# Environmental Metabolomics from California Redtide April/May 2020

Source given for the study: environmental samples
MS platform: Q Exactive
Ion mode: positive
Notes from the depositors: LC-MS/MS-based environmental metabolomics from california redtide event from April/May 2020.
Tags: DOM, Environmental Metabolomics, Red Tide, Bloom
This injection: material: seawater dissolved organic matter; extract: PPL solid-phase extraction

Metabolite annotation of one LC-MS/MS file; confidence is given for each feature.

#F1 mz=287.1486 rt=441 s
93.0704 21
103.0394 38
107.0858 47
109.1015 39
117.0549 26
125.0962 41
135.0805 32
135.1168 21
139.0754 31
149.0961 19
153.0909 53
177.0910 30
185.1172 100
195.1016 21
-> C14H23O6+; most likely C14H22O6 as [M+H]+. No structure assigned.

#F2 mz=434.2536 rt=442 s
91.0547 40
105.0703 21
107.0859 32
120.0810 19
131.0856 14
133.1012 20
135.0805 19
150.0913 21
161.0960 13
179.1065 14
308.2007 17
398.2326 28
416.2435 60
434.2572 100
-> No annotation.

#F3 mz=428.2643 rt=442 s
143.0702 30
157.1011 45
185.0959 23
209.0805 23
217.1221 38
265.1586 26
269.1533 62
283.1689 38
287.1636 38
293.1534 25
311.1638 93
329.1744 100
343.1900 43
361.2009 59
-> C22H38NO7+; most likely C22H34O7 as [M+NH4]+. No structure assigned.

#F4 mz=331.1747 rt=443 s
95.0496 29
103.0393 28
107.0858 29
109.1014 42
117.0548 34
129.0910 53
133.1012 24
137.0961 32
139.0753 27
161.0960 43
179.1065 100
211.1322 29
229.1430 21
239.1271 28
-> C16H27O7+; most likely C16H26O7 as [M+H]+. No structure assigned.

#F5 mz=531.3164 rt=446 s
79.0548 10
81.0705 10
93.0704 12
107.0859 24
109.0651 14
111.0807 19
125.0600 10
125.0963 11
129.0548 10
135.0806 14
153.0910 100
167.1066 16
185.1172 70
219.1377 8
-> Composition C27H47O10+; not identified further.

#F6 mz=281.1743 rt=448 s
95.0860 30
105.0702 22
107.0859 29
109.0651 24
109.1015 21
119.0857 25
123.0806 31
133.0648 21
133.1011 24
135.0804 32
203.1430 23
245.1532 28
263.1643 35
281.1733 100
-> No confident match or formula.

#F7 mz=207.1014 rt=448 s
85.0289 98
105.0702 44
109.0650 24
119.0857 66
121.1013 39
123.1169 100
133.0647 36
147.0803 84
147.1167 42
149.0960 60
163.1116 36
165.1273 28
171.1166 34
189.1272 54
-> Composition C12H15O3+; not identified further.

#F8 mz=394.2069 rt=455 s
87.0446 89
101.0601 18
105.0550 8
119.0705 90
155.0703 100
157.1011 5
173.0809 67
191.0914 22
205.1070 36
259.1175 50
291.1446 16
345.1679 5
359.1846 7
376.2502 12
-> C17H32NO9+; most likely C17H28O9 as [M+NH4]+. No structure assigned. Likely class: Carboxylic acids and derivatives.
